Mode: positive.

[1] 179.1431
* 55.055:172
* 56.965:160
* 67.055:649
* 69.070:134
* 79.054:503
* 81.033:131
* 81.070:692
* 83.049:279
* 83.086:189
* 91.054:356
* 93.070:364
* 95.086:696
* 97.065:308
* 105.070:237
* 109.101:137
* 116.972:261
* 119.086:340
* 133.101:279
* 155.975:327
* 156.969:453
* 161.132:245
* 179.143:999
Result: The ion is C12H19O+. Confidence 0.99. It comes off at 449 s.
Assigned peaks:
- 55.055 C4H7+
- 67.055 C5H7+
- 69.070 C5H9+
- 79.054 C6H7+
- 81.033 C5H5O+ (loss of C7H14)
- 81.070 C6H9+ (loss of C6H10O)
- 83.049 C5H7O+ (loss of C7H12)
- 83.086 C6H11+ (loss of C6H8O)
- 91.054 C7H7+ (loss of C5H12O)
- 93.070 C7H9+ (loss of C5H10O)
- 95.086 C7H11+ (loss of C5H8O)
- 97.065 C6H9O+ (loss of C6H10)
- 105.070 C8H9+ (loss of C4H10O)
- 109.101 C8H13+ (loss of C4H6O)
- 119.086 C9H11+ (loss of C3H8O)
- 133.101 C10H13+ (loss of C2H6O)
- 161.132 C12H17+ (loss of H2O)
- 179.143 C12H19O+ (precursor)

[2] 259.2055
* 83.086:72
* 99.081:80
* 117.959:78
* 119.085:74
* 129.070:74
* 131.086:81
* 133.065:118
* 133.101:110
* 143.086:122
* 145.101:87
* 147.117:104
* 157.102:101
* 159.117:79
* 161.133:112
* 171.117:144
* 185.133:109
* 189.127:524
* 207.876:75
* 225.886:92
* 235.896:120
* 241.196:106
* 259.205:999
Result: The ion is C18H27O+. Confidence 0.99. It comes off at 451 s.
Assigned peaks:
- 83.086 C6H11+
- 99.081 C6H11O+
- 119.085 C9H11+
- 129.070 C10H9+
- 131.086 C10H11+
- 133.065 C9H9O+
- 133.101 C10H13+
- 143.086 C11H11+
- 145.101 C11H13+
- 147.117 C11H15+
- 157.102 C12H13+
- 159.117 C12H15+
- 161.133 C12H17+ (loss of C6H10O)
- 171.117 C13H15+ (loss of C5H12O)
- 185.133 C14H17+ (loss of C4H10O)
- 189.127 C13H17O+ (loss of C5H10)
- 241.196 C18H25+ (loss of H2O)
- 259.205 C18H27O+ (precursor)

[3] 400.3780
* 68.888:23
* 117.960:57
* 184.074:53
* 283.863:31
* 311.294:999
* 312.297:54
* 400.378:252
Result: The ion is C24H50NO3+. Confidence 0.99. It comes off at 451 s.
Chance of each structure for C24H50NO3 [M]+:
- 2-hydroxyethyl-dimethyl-(2-octadecanoyloxyethyl)azanium, CCCCCCCCCCCCCCCCCC(=O)OCC[N+](C)(C)CCO: 40%
- not listed: 60%
Assigned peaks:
- 311.294 C20H39O2+ (loss of C4H11NO)
- 400.378 C24H50NO3+ (precursor)

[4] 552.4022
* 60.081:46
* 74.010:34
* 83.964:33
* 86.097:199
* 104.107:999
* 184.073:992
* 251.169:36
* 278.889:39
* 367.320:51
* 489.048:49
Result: LPC 20:0, C28H58NO7P, [M+H]+; lysophosphatidylcholine by its class-specific fragments. It comes off at 453 s.
Assigned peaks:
- 60.081 C3H10N+
- 86.097 C5H12N+
- 104.107 C5H14NO+
- 184.073 C5H15NO4P+
- 367.320 C23H43O3+

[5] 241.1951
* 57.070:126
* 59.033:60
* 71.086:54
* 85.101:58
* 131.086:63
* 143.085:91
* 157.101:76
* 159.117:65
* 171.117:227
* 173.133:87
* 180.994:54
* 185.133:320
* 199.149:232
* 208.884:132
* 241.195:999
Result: The ion is C18H25+. Confidence 0.99. It comes off at 453 s.
Assigned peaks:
- 57.070 C4H9+
- 71.086 C5H11+
- 85.101 C6H13+
- 131.086 C10H11+
- 143.085 C11H11+ (loss of C7H14)
- 157.101 C12H13+ (loss of C6H12)
- 159.117 C12H15+ (loss of C6H10)
- 171.117 C13H15+ (loss of C5H10)
- 173.133 C13H17+ (loss of C5H8)
- 185.133 C14H17+ (loss of C4H8)
- 199.149 C15H19+ (loss of C3H6)
- 241.195 C18H25+ (precursor)

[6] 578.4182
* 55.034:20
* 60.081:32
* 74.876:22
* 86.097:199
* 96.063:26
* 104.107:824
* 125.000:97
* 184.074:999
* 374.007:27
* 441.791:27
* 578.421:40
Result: Fragments are those of a lysophosphatidylcholine. Mass fits LPC 22:1, C30H60NO7P, as [M+H]+. It comes off at 457 s.
Assigned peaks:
- 86.097 C5H12N+
- 104.107 C5H14NO+
- 125.000 C2H6O4P+
- 184.074 C5H15NO4P+
- 578.421 C30H61NO7P+ (precursor)

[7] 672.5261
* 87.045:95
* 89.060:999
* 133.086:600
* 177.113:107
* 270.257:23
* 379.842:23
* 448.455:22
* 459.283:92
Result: Likely formula C34H70O11 ([M+NH4]+, ion C34H74NO11+). Likely class: Organooxygen compounds. Confidence 0.92. It comes off at 460 s.
Chance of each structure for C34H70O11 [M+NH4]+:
- CCCCCCCCCCCCCCOCCOCCOCCOCCOCCOCCOCCOCCOCCOCCO: 28%
- CCCCCCCCCCCCC(C)OCCOCCOCCOCCOCCOCCOCCOCCOCCOCCO (in silico): 5%
- not listed: 67%
Assigned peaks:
- 87.045 C4H7O2+
- 89.060 C4H9O2+
- 133.086 C6H13O3+
- 177.113 C8H17O4+

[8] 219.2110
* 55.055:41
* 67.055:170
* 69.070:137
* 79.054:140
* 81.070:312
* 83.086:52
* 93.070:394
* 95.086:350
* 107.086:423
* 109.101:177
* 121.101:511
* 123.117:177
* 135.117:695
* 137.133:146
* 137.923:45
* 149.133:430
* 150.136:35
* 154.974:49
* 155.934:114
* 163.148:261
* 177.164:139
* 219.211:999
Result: The ion is C16H27+. Confidence 1.00. It comes off at 462 s.
Assigned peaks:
- 55.055 C4H7+
- 67.055 C5H7+
- 69.070 C5H9+
- 79.054 C6H7+
- 81.070 C6H9+
- 83.086 C6H11+
- 93.070 C7H9+
- 95.086 C7H11+
- 107.086 C8H11+
- 109.101 C8H13+
- 121.101 C9H13+ (loss of C7H14)
- 123.117 C9H15+ (loss of C7H12)
- 135.117 C10H15+ (loss of C6H12)
- 137.133 C10H17+ (loss of C6H10)
- 149.133 C11H17+ (loss of C5H10)
- 163.148 C12H19+ (loss of C4H8)
- 177.164 C13H21+ (loss of C3H6)
- 219.211 C16H27+ (precursor)

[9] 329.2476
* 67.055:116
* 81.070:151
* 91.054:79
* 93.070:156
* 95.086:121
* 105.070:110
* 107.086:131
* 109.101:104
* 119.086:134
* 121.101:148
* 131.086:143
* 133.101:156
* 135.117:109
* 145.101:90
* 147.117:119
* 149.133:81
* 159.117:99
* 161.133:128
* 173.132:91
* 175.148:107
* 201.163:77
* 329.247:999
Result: The ion is C22H33O2+. Confidence 1.00. It comes off at 464 s.
Assigned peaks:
- 67.055 C5H7+
- 81.070 C6H9+
- 91.054 C7H7+
- 93.070 C7H9+
- 95.086 C7H11+
- 105.070 C8H9+
- 107.086 C8H11+
- 109.101 C8H13+
- 119.086 C9H11+
- 121.101 C9H13+
- 131.086 C10H11+
- 133.101 C10H13+
- 135.117 C10H15+
- 145.101 C11H13+
- 147.117 C11H15+
- 149.133 C11H17+
- 159.117 C12H15+
- 161.133 C12H17+
- 173.132 C13H17+
- 175.148 C13H19+
- 201.163 C15H21+
- 329.247 C22H33O2+ (precursor)

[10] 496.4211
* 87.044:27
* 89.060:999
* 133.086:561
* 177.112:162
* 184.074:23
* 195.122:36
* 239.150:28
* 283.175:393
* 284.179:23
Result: Likely formula C26H54O7 ([M+NH4]+, ion C26H58NO7+). Confidence 0.92. It comes off at 466 s.
Chance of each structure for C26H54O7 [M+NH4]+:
- 3,6,9,12,15,18-Hexaoxadotriacontan-1-ol, CCCCCCCCCCCCCCOCCOCCOCCOCCOCCOCCO: 30%
- CCCCCCCCCCCCC(C)OCCOCCOCCOCCOCCOCCO (in silico): 7%
- not listed: 63%
Assigned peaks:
- 283.175 C12H27O7+

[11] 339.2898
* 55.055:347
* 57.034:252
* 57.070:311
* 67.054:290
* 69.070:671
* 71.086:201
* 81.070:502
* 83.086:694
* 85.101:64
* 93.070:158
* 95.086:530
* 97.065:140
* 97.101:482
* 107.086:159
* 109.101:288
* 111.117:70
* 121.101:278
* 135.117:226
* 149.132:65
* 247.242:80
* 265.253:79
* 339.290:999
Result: Likely formula C21H40O4 ([M+H-H2O]+, ion C21H39O3+). Confidence 0.98. It comes off at 468 s.
Assigned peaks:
- 55.055 C4H7+
- 57.034 C3H5O+
- 57.070 C4H9+
- 67.054 C5H7+
- 69.070 C5H9+
- 71.086 C5H11+
- 81.070 C6H9+
- 83.086 C6H11+
- 85.101 C6H13+
- 93.070 C7H9+
- 95.086 C7H11+
- 97.065 C6H9O+
- 97.101 C7H13+
- 107.086 C8H11+
- 109.101 C8H13+
- 111.117 C8H15+
- 121.101 C9H13+
- 135.117 C10H15+
- 149.132 C11H17+
- 247.242 C18H31+ (loss of C3H8O3)
- 265.253 C18H33O+ (loss of C3H6O2)
- 339.290 C21H39O3+ (precursor)

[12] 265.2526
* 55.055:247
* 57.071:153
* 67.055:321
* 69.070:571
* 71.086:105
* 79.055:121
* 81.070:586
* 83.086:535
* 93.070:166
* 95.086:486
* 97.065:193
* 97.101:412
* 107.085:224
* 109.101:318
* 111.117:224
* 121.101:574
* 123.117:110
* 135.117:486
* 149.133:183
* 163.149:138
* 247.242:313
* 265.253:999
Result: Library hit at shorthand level: FA 18:1 | C18H34O2 | [M+H-H2O]+. It comes off at 468 s.
Assigned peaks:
- 55.055 C4H7+
- 57.071 C4H9+
- 67.055 C5H7+
- 69.070 C5H9+
- 71.086 C5H11+
- 79.055 C6H7+
- 81.070 C6H9+
- 83.086 C6H11+
- 93.070 C7H9+
- 95.086 C7H11+
- 97.065 C6H9O+
- 97.101 C7H13+
- 107.085 C8H11+
- 109.101 C8H13+
- 111.117 C8H15+
- 121.101 C9H13+
- 123.117 C9H15+
- 135.117 C10H15+
- 149.133 C11H17+
- 163.149 C12H19+
- 247.242 C18H31+ (loss of H2O)
- 265.253 C18H33O+ (precursor)

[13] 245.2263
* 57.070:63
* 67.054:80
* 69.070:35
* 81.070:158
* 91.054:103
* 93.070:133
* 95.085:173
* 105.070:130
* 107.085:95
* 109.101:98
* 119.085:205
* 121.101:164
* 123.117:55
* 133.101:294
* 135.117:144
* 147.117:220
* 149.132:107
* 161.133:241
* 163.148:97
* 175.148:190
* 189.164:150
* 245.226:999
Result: The ion is C18H29+. Possibly formed in the source. Confidence 1.00. It comes off at 472 s.
Assigned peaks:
- 57.070 C4H9+
- 67.054 C5H7+
- 69.070 C5H9+
- 81.070 C6H9+
- 91.054 C7H7+
- 93.070 C7H9+
- 95.085 C7H11+
- 105.070 C8H9+
- 107.085 C8H11+
- 109.101 C8H13+
- 119.085 C9H11+
- 121.101 C9H13+
- 123.117 C9H15+
- 133.101 C10H13+
- 135.117 C10H15+
- 147.117 C11H15+ (loss of C7H14)
- 149.132 C11H17+ (loss of C7H12)
- 161.133 C12H17+ (loss of C6H12)
- 163.148 C12H19+ (loss of C6H10)
- 175.148 C13H19+ (loss of C5H10)
- 189.164 C14H21+ (loss of C4H8)
- 245.226 C18H29+ (precursor)

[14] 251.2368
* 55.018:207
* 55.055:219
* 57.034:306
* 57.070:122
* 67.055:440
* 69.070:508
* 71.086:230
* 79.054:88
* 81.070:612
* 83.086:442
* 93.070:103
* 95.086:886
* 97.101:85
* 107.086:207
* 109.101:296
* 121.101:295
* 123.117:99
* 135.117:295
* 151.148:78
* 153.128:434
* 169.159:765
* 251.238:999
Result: The ion is C17H31O+. Confidence 1.00. It comes off at 472 s.
Assigned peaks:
- 55.018 C3H3O+
- 55.055 C4H7+
- 57.034 C3H5O+
- 57.070 C4H9+
- 67.055 C5H7+
- 69.070 C5H9+
- 71.086 C5H11+
- 79.054 C6H7+
- 81.070 C6H9+
- 83.086 C6H11+
- 93.070 C7H9+
- 95.086 C7H11+
- 97.101 C7H13+
- 107.086 C8H11+
- 109.101 C8H13+
- 121.101 C9H13+
- 123.117 C9H15+
- 135.117 C10H15+
- 151.148 C11H19+
- 153.128 C10H17O+ (loss of C7H14)
- 169.159 C11H21O+ (loss of C6H10)
- 251.238 C17H31O+ (precursor)

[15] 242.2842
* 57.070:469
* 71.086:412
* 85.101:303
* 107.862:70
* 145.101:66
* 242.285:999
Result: The ion is C16H36N+. Confidence 1.00. It comes off at 473 s.
Assigned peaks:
- 57.070 C4H9+
- 71.086 C5H11+
- 85.101 C6H13+
- 242.285 C16H36N+ (precursor)

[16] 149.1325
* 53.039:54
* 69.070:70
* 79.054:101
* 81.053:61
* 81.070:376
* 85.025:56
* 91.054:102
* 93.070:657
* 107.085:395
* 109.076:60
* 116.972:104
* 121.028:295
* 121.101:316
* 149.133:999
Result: The ion is C11H17+. Confidence 1.00. It comes off at 500 s.
Assigned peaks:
- 53.039 C4H5+ (loss of C7H12)
- 69.070 C5H9+ (loss of C6H8)
- 79.054 C6H7+ (loss of C5H10)
- 81.070 C6H9+ (loss of C5H8)
- 91.054 C7H7+ (loss of C4H10)
- 93.070 C7H9+ (loss of C4H8)
- 107.085 C8H11+ (loss of C3H6)
- 121.101 C9H13+ (loss of C2H4)
- 149.133 C11H17+ (precursor)

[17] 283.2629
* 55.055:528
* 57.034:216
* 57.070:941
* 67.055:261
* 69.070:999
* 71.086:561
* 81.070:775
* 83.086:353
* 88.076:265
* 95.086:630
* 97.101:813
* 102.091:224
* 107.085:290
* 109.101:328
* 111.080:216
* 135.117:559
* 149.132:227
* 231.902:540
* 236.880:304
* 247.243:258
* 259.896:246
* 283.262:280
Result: The ion is C18H35O2+. Confidence 1.00. It comes off at 502 s.
Assigned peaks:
- 55.055 C4H7+
- 57.034 C3H5O+
- 57.070 C4H9+
- 67.055 C5H7+
- 69.070 C5H9+
- 71.086 C5H11+
- 81.070 C6H9+
- 83.086 C6H11+
- 95.086 C7H11+
- 97.101 C7H13+
- 107.085 C8H11+
- 109.101 C8H13+
- 111.080 C7H11O+
- 135.117 C10H15+
- 149.132 C11H17+
- 247.243 C18H31+ (loss of 2 H2O)
- 283.262 C18H35O2+ (precursor)

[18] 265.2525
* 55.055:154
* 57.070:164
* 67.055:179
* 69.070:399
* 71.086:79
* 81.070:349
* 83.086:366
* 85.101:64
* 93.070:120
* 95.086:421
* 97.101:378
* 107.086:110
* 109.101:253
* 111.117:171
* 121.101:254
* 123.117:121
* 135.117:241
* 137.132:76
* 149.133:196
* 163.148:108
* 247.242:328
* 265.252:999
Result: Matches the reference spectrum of FA 18:1: C18H34O2, ion [M+H-H2O]+. The chain is known only by its carbons and double bonds. It comes off at 503 s.
Assigned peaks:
- 55.055 C4H7+
- 57.070 C4H9+
- 67.055 C5H7+
- 69.070 C5H9+
- 71.086 C5H11+
- 81.070 C6H9+
- 83.086 C6H11+
- 85.101 C6H13+
- 93.070 C7H9+
- 95.086 C7H11+
- 97.101 C7H13+
- 107.086 C8H11+
- 109.101 C8H13+
- 111.117 C8H15+
- 121.101 C9H13+
- 123.117 C9H15+
- 135.117 C10H15+
- 137.132 C10H17+
- 149.133 C11H17+
- 163.148 C12H19+
- 247.242 C18H31+ (loss of H2O)
- 265.252 C18H33O+ (precursor)

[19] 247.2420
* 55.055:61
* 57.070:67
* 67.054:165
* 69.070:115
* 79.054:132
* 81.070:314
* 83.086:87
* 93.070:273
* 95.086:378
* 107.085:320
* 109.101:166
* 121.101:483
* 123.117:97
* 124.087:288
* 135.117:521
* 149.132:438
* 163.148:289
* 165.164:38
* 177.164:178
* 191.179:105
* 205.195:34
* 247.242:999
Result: The ion is C18H31+. Confidence 1.00. It comes off at 503 s.
Assigned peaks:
- 55.055 C4H7+
- 57.070 C4H9+
- 67.054 C5H7+
- 69.070 C5H9+
- 79.054 C6H7+
- 81.070 C6H9+
- 83.086 C6H11+
- 93.070 C7H9+
- 95.086 C7H11+
- 107.085 C8H11+
- 109.101 C8H13+
- 121.101 C9H13+
- 123.117 C9H15+
- 135.117 C10H15+
- 149.132 C11H17+ (loss of C7H14)
- 163.148 C12H19+ (loss of C6H12)
- 165.164 C12H21+ (loss of C6H10)
- 177.164 C13H21+ (loss of C5H10)
- 191.179 C14H23+ (loss of C4H8)
- 205.195 C15H25+ (loss of C3H6)
- 247.242 C18H31+ (precursor)

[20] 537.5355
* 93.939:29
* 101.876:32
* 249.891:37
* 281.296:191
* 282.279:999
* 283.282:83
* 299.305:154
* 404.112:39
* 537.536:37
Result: Likely formula C34H68N2O2 ([M+H]+, ion C34H69N2O2+). Confidence 0.99. It comes off at 676 s.
Chance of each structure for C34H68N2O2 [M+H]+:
- N-[2-(hexadecanoylamino)ethyl]hexadecanamide, CCCCCCCCCCCCCCCC(=O)NCCNC(=O)CCCCCCCCCCCCCCC: 58%
- not listed: 42%
Assigned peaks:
- 281.296 C18H37N2+
- 282.279 C18H36NO+
- 299.305 C18H39N2O+
- 537.536 C34H69N2O2+ (precursor)

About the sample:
Species: Mus musculus
Acquired on: Q Exactive
Preparation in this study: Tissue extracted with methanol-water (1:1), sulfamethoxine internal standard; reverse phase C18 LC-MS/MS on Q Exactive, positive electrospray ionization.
Sample metadata: method: C18 reverse phase, positive ESI, Q Exactive; sex: female; material: uterus; extract: methanol-water (1:1)
Study: ABX 3D Mouse Plates 17-21
Tags: Antibiotics, mouse models
